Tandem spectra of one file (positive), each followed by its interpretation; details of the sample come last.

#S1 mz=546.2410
pic 332.1468 intensité 100
pic 235.0942 intensité 58 = C11H13N3O3+•
pic 187.1076 intensité 33 = C8H15N2O3+
pic 185.0926 intensité 33 = C8H13N2O3+
pic 157.0986 intensité 29
pic 333.1443 intensité 14 = C17H21N2O5+
pic 127.0870 intensité 14 = C6H11N2O+
pic 188.1133 intensité 12
pic 86.0951 intensité 12
pic 203.1051 intensité 10 = C11H13N3O+•
pic 155.0803 intensité 9
pic 215.1023 intensité 9 = C9H15N2O4+
pic 272.1722 intensité 9 = C11H22N5O3+
pic 152.0591 intensité 8
pic 101.0696 intensité 7
pic 187.0705 intensité 7 = C7H11N2O4+
pic 186.0895 intensité 7
pic 399.1991 intensité 7
pic 142.0841 intensité 6
pic 217.0786 intensité 6
pic 84.0440 intensité 6 = C4H6NO+
pic 314.1395 intensité 6
pic 167.0888 intensité 6
pic 370.7086 intensité 6
pic 464.2203 intensité 6
pic 256.0951 intensité 6
pic 215.1409 intensité 5
pic 281.1534 intensité 5 = C19H21O2+
pic 315.1461 intensité 5
pic 104.0530 intensité 5
pic 148.0594 intensité 5
pic 413.1204 intensité 5 = C17H21N2O10+
pic 475.2362 intensité 5
pic 203.1283 intensité 5
pic 378.2185 intensité 5
pic 86.0569 intensité 4
Call: Ion C22H36N5O11+, likely [M+H]+ of C22H35N5O11; structure open. Class: Polypeptides. It comes off at 1.7 min.
Possible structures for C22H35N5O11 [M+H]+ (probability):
CC(C)C(NC(=O)C(N)CC(=O)O)C(=O)N1CCCC1C(=O)NC(CO)C(=O)NC(CCC(=O)O)C(=O)O (in silico) 0.22
something else 0.78

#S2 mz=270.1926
pic 211.1442 intensité 100 = C11H19N2O2+ loss of CH5N3
pic 183.1490 intensité 75 = C10H19N2O+ loss of C2H5N3O
pic 98.0604 intensité 31 = C5H8NO+
pic 270.1941 intensité 24 = C12H24N5O2+ (precursor)
pic 166.1227 intensité 19 = C10H16NO+
pic 86.0972 intensité 14 = C5H12N+
pic 141.1026 intensité 11 = C7H13N2O+
pic 212.1478 intensité 10
pic 184.1541 intensité 9
pic 138.1291 intensité 8
pic 84.0803 intensité 8 = C5H10N+
pic 113.1086 intensité 7
pic 120.0810 intensité 6 = C8H10N+
pic 97.0695 intensité 4
pic 225.1723 intensité 4
pic 99.0648 intensité 3
pic 98.0970 intensité 3
pic 253.1701 intensité 3
pic 110.0699 intensité 3
pic 165.1414 intensité 3
pic 116.0668 intensité 2
pic 129.1049 intensité 2
pic 85.0391 intensité 2
pic 158.0923 intensité 2
pic 182.1661 intensité 2
pic 142.1049 intensité 2
pic 146.0749 intensité 2
pic 231.1032 intensité 2
pic 113.0347 intensité 2
pic 185.1058 intensité 2
pic 84.0452 intensité 2
pic 139.1286 intensité 2
pic 213.1559 intensité 2
pic 81.0701 intensité 1
pic 82.0668 intensité 1
pic 139.0013 intensité 1
Call: Ion C12H24N5O2+, likely [M+H]+ of C12H23N5O2; structure open. Class: Carboxylic acids and derivatives. It comes off at 1.7 min.
Possible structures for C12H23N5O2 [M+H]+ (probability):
cyclo(L-Leu-Arg), CC(C)CC1NC(=O)C(CCCNC(=N)N)NC1=O 0.44
CCC(C)C1NC(=O)C(CCCNC(=N)N)NC1=O (in silico) 0.07
something else 0.49

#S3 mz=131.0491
pic 103.0545 intensité 100 = C8H7+ loss of CO
pic 77.0380 intensité 31 = C6H5+ loss of C3H2O
pic 104.0589 intensité 12
pic 105.0448 intensité 11
pic 95.0488 intensité 9
pic 102.0465 intensité 3
pic 78.0432 intensité 3
pic 131.0464 intensité 2
pic 111.9869 intensité 2
pic 93.9580 intensité 1
pic 94.9860 intensité 1
pic 90.0460 intensité 1
pic 103.0939 intensité 1
pic 96.0541 intensité 1
Call: Composition C9H7O+; not identified further. It comes off at 1.1 min.

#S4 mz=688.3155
pic 227.1150 intensité 100
pic 634.2816 intensité 75
pic 110.0724 intensité 66
pic 635.2766 intensité 47
pic 688.3136 intensité 47 = C35H40F2N9O4+ (precursor)
pic 397.2191 intensité 44
pic 129.1012 intensité 34
pic 130.0487 intensité 31
pic 295.0946 intensité 29
pic 209.0978 intensité 28
pic 604.2711 intensité 27
pic 340.2036 intensité 23
pic 671.3157 intensité 23 = C35H39F2N9O3+•
pic 563.2615 intensité 22
pic 285.1088 intensité 22
pic 408.1794 intensité 22
pic 147.0755 intensité 21 = C5H11N2O3+
pic 444.1783 intensité 21
pic 216.1322 intensité 20
pic 398.1965 intensité 20
pic 508.2419 intensité 20
pic 652.2845 intensité 19
pic 317.1408 intensité 19
pic 419.2292 intensité 19
pic 111.0749 intensité 19
pic 517.2488 intensité 19
pic 670.2986 intensité 18
pic 454.7178 intensité 18
pic 545.9683 intensité 18
pic 348.1058 intensité 17
pic 277.0645 intensité 16
pic 241.1335 intensité 16
pic 526.2595 intensité 16
pic 412.6771 intensité 16
pic 686.2530 intensité 15
pic 425.1571 intensité 15
Call: C35H40F2N9O4+ fits the precursor and fragments; [M+H]+ of C35H39F2N9O4. Structure not assigned. It comes off at 1.7 min.

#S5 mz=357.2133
pic 129.1026 intensité 100 = C6H13N2O+
pic 244.1299 intensité 77 = C10H18N3O4+
pic 84.0804 intensité 67 = C5H10N+
pic 86.0962 intensité 65 = C5H12N+
pic 189.0871 intensité 63 = C7H13N2O4+
pic 147.0757 intensité 60 = C5H11N2O3+
pic 86.0600 intensité 43 = C4H8NO+
pic 143.1187 intensité 37 = C7H15N2O+
pic 141.1003 intensité 34
pic 130.0485 intensité 30
pic 130.0839 intensité 21
pic 110.0709 intensité 21 = C5H8N3+
pic 183.1499 intensité 17 = C10H19N2O+
pic 208.1056 intensité 17
pic 187.1083 intensité 17 = C8H15N2O3+
pic 84.0437 intensité 15 = C4H6NO+
pic 87.0569 intensité 14
pic 227.1012 intensité 14 = C10H15N2O4+
pic 211.1456 intensité 11
pic 178.0959 intensité 11
pic 274.1243 intensité 10
pic 122.0578 intensité 10
pic 116.0711 intensité 10 = C5H10NO2+
pic 158.0911 intensité 10
pic 258.1430 intensité 10
pic 171.1125 intensité 9 = C8H15N2O2+
pic 150.0700 intensité 9
pic 102.0526 intensité 9
pic 339.2083 intensité 9
pic 139.0849 intensité 9
pic 205.1050 intensité 9
pic 155.0818 intensité 8 = C7H11N2O2+
pic 240.1370 intensité 8
pic 181.1019 intensité 8 = C14H13+
pic 183.1121 intensité 8 = C9H15N2O2+
pic 285.2082 intensité 8
Call: Ion C16H29N4O5+, likely [M+H]+ of C16H28N4O5; structure open. It comes off at 1.4 min.
Possible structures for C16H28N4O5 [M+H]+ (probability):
Leu-Pro-Gln, CC(C)CC(N)C(=O)N1CCCC1C(=O)NC(CCC(N)=O)C(=O)O 0.18
Ile-Pro-Gln, CCC(C)C(N)C(=O)N1CCCC1C(=O)NC(CCC(N)=O)C(=O)O 0.15
something else 0.67

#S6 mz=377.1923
pic 216.1245 intensité 100 = C13H16N2O+•
pic 293.1509 intensité 34 = C15H21N2O4+ loss of CH8O4
pic 198.1124 intensité 25 = C10H16NO3+
pic 116.0706 intensité 21 = C5H10NO2+
pic 341.1702 intensité 20 = C16H25N2O6+ loss of 2 H2O
pic 150.0915 intensité 18 = C9H12NO+
pic 120.0810 intensité 16 = C8H10N+
pic 102.0548 intensité 11 = C4H8NO2+
pic 84.0796 intensité 9
pic 180.1030 intensité 9
pic 217.1259 intensité 8
pic 215.1392 intensité 8 = C10H19N2O3+
pic 342.1736 intensité 8
pic 84.0439 intensité 7 = C4H6NO+
pic 295.1658 intensité 7 = C15H23N2O4+ loss of CH6O4
pic 183.1128 intensité 7 = C9H15N2O2+
pic 129.1024 intensité 6 = C6H13N2O+
pic 151.0938 intensité 5
pic 121.0857 intensité 5
pic 166.0863 intensité 5 = C9H12NO2+
pic 184.0968 intensité 5 = C9H14NO3+
pic 114.0909 intensité 4 = C6H12NO+
pic 156.1029 intensité 4
pic 323.1676 intensité 3
pic 86.0961 intensité 3
pic 110.0723 intensité 3
pic 234.1311 intensité 3
pic 209.0922 intensité 3
pic 231.0941 intensité 3
pic 154.0852 intensité 3
pic 167.0935 intensité 3
pic 114.0553 intensité 3
pic 294.1501 intensité 3
pic 131.0347 intensité 3
pic 218.1380 intensité 3
pic 377.1896 intensité 3 = C16H29N2O8+ (precursor)
Call: Ion C16H29N2O8+, likely [M+H]+ of C16H28N2O8; structure open. Class: Carboxylic acids and derivatives. It comes off at 1.1 min.

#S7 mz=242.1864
pic 141.1019 intensité 100 = C7H13N2O+
pic 225.1593 intensité 94 = C12H21N2O2+ loss of NH3
pic 84.0809 intensité 83 = C5H10N+
pic 113.1076 intensité 62 = C6H13N2+
pic 152.1432 intensité 49 = C10H18N+ loss of C2H6N2O2
pic 86.0967 intensité 49 = C5H12N+
pic 197.1636 intensité 42
pic 85.0394 intensité 31 = C3H5N2O+
pic 112.0749 intensité 26 = C6H10NO+
pic 113.0345 intensité 20 = C4H5N2O2+
pic 129.1023 intensité 18 = C6H13N2O+
pic 110.0709 intensité 10 = C5H8N3+
pic 180.1371 intensité 10
pic 169.0973 intensité 9 = C8H13N2O2+ loss of C4H11N
pic 96.0797 intensité 9
pic 242.1843 intensité 9 = C12H24N3O2+ (precursor)
pic 85.0639 intensité 8 = C5H9O+
pic 170.1032 intensité 7
pic 82.0652 intensité 6 = C5H8N+
pic 85.0839 intensité 6
pic 226.1629 intensité 6
pic 198.1734 intensité 6
pic 93.0443 intensité 6 = C5H5N2+
pic 114.0425 intensité 5
pic 97.0655 intensité 5 = C6H9O+
pic 151.1206 intensité 5
pic 95.0503 intensité 4
pic 124.0753 intensité 4 = C7H10NO+
pic 114.1086 intensité 4
pic 84.9607 intensité 4
pic 83.0629 intensité 4
pic 120.0820 intensité 4
pic 101.1069 intensité 4
pic 142.1068 intensité 4
pic 161.1069 intensité 4
pic 240.1531 intensité 4
Call: Ion C12H24N3O2+, likely [M+H]+ of C12H23N3O2; structure open. It comes off at 1.3 min.
Possible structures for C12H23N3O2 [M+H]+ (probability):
3-(4-aminobutyl)-6-(2-methylpropyl)piperazine-2,5-dione, CC(C)CC1NC(=O)C(CCCCN)NC1=O 0.27
3-(4-aminobutyl)-6-[(2S)-butan-2-yl]piperazine-2,5-dione, CCC(C)C1NC(=O)C(CCCCN)NC1=O (in silico) 0.08
something else 0.65

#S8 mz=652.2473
pic 310.1297 intensité 100 = C15H20NO6+
pic 292.1179 intensité 36 = C15H18NO5+
pic 311.1314 intensité 19
pic 166.0864 intensité 14 = C9H12NO2+
pic 264.1229 intensité 12 = C14H18NO4+
pic 328.1425 intensité 8
pic 178.0861 intensité 8 = C10H12NO2+
pic 132.0809 intensité 8 = C9H10N+
pic 293.1217 intensité 8
pic 472.1821 intensité 6 = C21H30NO11+
pic 246.1171 intensité 6
pic 97.0294 intensité 5 = C5H5O2+
pic 244.0996 intensité 5
pic 145.0494 intensité 4 = C6H9O4+
pic 127.0386 intensité 4 = C6H7O3+
pic 282.1334 intensité 4
pic 129.1012 intensité 4
pic 120.0806 intensité 4
pic 85.0284 intensité 3
pic 634.2504 intensité 3
pic 265.1267 intensité 3
pic 152.0564 intensité 2
pic 598.2417 intensité 2
pic 245.1029 intensité 2
pic 217.0874 intensité 2
pic 274.1017 intensité 2
pic 355.1538 intensité 2
pic 423.1934 intensité 2
pic 245.0775 intensité 2
pic 264.0486 intensité 2
pic 276.1120 intensité 2
pic 426.1664 intensité 1
pic 527.2547 intensité 1
pic 466.1785 intensité 1
pic 330.1225 intensité 1
pic 167.0895 intensité 1
Call: Ion C27H42NO17+, likely [M+H]+ of C27H41NO17; structure open. It comes off at 1.2 min.

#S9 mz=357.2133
pic 244.1286 intensité 100 = C10H18N3O4+
pic 147.0758 intensité 67 = C5H11N2O3+
pic 129.1023 intensité 65 = C6H13N2O+
pic 130.0495 intensité 51 = C5H8NO3+
pic 86.0960 intensité 49 = C5H12N+
pic 183.1486 intensité 33 = C10H19N2O+
pic 84.0799 intensité 27 = C5H10N+
pic 84.0444 intensité 17 = C4H6NO+
pic 110.0689 intensité 15
pic 187.1083 intensité 13 = C8H15N2O3+
pic 227.1026 intensité 13 = C10H15N2O4+
pic 245.1334 intensité 12
pic 240.1376 intensité 9
pic 185.1663 intensité 8
pic 115.0848 intensité 7
pic 148.0592 intensité 7
pic 211.1431 intensité 7 = C11H19N2O2+
pic 148.0793 intensité 6
pic 189.0850 intensité 6
pic 228.1009 intensité 6 = C14H14NO2+
pic 357.2116 intensité 5 = C16H29N4O5+ (precursor)
pic 120.0804 intensité 5 = C8H10N+
pic 171.0746 intensité 5
pic 258.1431 intensité 5
pic 169.0564 intensité 5
pic 126.0917 intensité 5 = C7H12NO+
pic 101.0708 intensité 5 = C4H9N2O+
pic 247.1195 intensité 5
pic 127.0851 intensité 4
pic 166.1278 intensité 4
pic 222.1258 intensité 4
pic 355.1638 intensité 4
pic 197.1068 intensité 4
pic 213.1593 intensité 4
pic 248.1603 intensité 4
pic 86.0592 intensité 3
Call: Ion C16H29N4O5+, likely [M+H]+ of C16H28N4O5; structure open. It comes off at 1.5 min.
Possible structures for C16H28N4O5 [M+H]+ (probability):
Leu-Pro-Gln, CC(C)CC(N)C(=O)N1CCCC1C(=O)NC(CCC(N)=O)C(=O)O 0.19
Ile-Pro-Gln, CCC(C)C(N)C(=O)N1CCCC1C(=O)NC(CCC(N)=O)C(=O)O 0.15
something else 0.66

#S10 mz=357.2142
pic 244.1296 intensité 100 = C10H18N3O4+
pic 147.0768 intensité 68 = C5H11N2O3+
pic 129.1022 intensité 53 = C6H13N2O+
pic 130.0509 intensité 49
pic 86.0955 intensité 33 = C5H12N+
pic 84.0801 intensité 24 = C5H10N+
pic 86.0603 intensité 18 = C4H8NO+
pic 245.1342 intensité 15
pic 189.0872 intensité 15 = C7H13N2O4+
pic 187.1094 intensité 12 = C11H13N3+•
pic 84.0440 intensité 12 = C4H6NO+
pic 222.1210 intensité 11
pic 183.1482 intensité 10 = C10H19N2O+
pic 227.1046 intensité 10
pic 130.1065 intensité 7
pic 105.0717 intensité 6
pic 229.1651 intensité 6 = C10H21N4O2+
pic 339.2033 intensité 6 = C16H27N4O4+ loss of H2O
pic 258.1396 intensité 6
pic 188.1111 intensité 6
pic 240.1342 intensité 5 = C11H18N3O3+
pic 195.1113 intensité 5
pic 148.0834 intensité 5
pic 112.0877 intensité 5 = C5H10N3+
pic 116.0721 intensité 5
pic 185.1651 intensité 5 = C10H21N2O+
pic 211.1425 intensité 4
pic 327.1718 intensité 4
pic 120.0809 intensité 4 = C8H10N+
pic 171.0765 intensité 4 = C7H11N2O3+
pic 216.1267 intensité 4
pic 176.0066 intensité 4
pic 143.1176 intensité 4 = C7H15N2O+
pic 183.1101 intensité 4
pic 239.7557 intensité 4
pic 96.0438 intensité 4
Call: Ion C16H29N4O5+, likely [M+H]+ of C16H28N4O5; structure open. It comes off at 1.5 min.
Possible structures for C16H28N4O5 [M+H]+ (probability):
Leu-Pro-Gln, CC(C)CC(N)C(=O)N1CCCC1C(=O)NC(CCC(N)=O)C(=O)O 0.19
Ile-Pro-Gln, CCC(C)C(N)C(=O)N1CCCC1C(=O)NC(CCC(N)=O)C(=O)O 0.15
something else 0.66

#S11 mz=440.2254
pic 440.2249 intensité 100 = C18H30N7O6+ (precursor)
pic 255.1454 intensité 29 = C11H19N4O3+
pic 158.0921 intensité 15 = C6H12N3O2+
pic 140.0816 intensité 11 = C6H10N3O+
pic 212.1382 intensité 11
pic 175.1190 intensité 8 = C6H15N4O2+
pic 136.0762 intensité 8 = C8H10NO+
pic 256.1522 intensité 6 = C9H18N7O2+
pic 112.0854 intensité 6
pic 115.0881 intensité 5
pic 113.0715 intensité 4 = C5H9N2O+
pic 155.0828 intensité 4
pic 110.0697 intensité 4
pic 129.1022 intensité 4 = C6H13N2O+
pic 380.1912 intensité 4 = C17H26N5O5+ loss of CH4N2O
pic 213.1222 intensité 3
pic 116.0721 intensité 3
pic 127.0869 intensité 3 = C6H11N2O+
pic 238.1202 intensité 3
pic 423.1952 intensité 3
pic 237.1365 intensité 3
pic 398.2047 intensité 3 = C17H28N5O6+ loss of CH2N2
pic 266.1185 intensité 2
pic 147.0779 intensité 2
pic 225.0905 intensité 2
pic 86.0961 intensité 2 = C5H12N+
pic 272.1668 intensité 2
pic 381.1894 intensité 2
pic 173.0944 intensité 2
pic 130.0979 intensité 2 = C5H12N3O+
pic 399.2050 intensité 2
pic 195.1163 intensité 2
pic 215.1150 intensité 2
pic 295.1425 intensité 2
pic 84.0435 intensité 2 = C4H6NO+
pic 127.0489 intensité 2
Call: Ion C18H30N7O6+, likely [M+H]+ of C18H29N7O6; structure open. Class: Polypeptides. It comes off at 1.0 min.
Possible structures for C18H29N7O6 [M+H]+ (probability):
N=C(N)NCCCC(NC(=O)C1CCCN1C(=O)CNC(=O)C1CCC(=O)N1)C(=O)O (in silico) 0.16
something else 0.84

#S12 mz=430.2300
pic 203.1019 intensité 100 = C8H15N2O4+
pic 283.0937 intensité 27 = C12H15N2O6+
pic 86.0968 intensité 24 = C5H12N+
pic 183.1102 intensité 17
pic 241.0809 intensité 14 = C10H13N2O5+
pic 129.1014 intensité 12 = C6H13N2O+
pic 204.1060 intensité 10
pic 141.1030 intensité 9 = C7H13N2O+
pic 230.1162 intensité 9
pic 211.1095 intensité 8
pic 200.1415 intensité 8
pic 228.1376 intensité 7 = C15H18NO+
pic 114.0677 intensité 7
pic 128.0884 intensité 7
pic 84.0798 intensité 7
pic 189.0889 intensité 7
pic 212.1060 intensité 7 = C14H14NO+
pic 205.0988 intensité 7
pic 317.1416 intensité 6
pic 127.0523 intensité 6
pic 101.0702 intensité 6 = C4H9N2O+
pic 127.0859 intensité 6 = C6H11N2O+
pic 213.0875 intensité 6 = C9H13N2O4+
pic 130.0494 intensité 6 = C5H8NO3+
pic 169.1004 intensité 6 = C13H13+
pic 157.0993 intensité 5
pic 215.1173 intensité 5 = C13H15N2O+
pic 301.1165 intensité 5 = C16H17N2O4+
pic 196.1194 intensité 5 = C8H14N5O+
pic 200.1142 intensité 5 = C7H14N5O2+
pic 185.0879 intensité 5
pic 102.0567 intensité 5
pic 98.0585 intensité 4
pic 149.0738 intensité 4
pic 171.1115 intensité 4
pic 197.1040 intensité 4 = C8H13N4O2+
Call: Ion C18H32N5O7+, likely [M+H]+ of C18H31N5O7; structure open. Class: Polypeptides. It comes off at 1.0 min.

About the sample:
Sample origin: Bifidobacterium breve
Instrument: maXis
Sample: strain: Bifidobacterium breve HPH0326; medium: reinforced clostridial medium with bile salts; time: 72 h anaerobic incubation; method: polar C18 reverse phase, positive ESI, maXis Q-ToF; material: bacterial culture; extract: methanol
Study: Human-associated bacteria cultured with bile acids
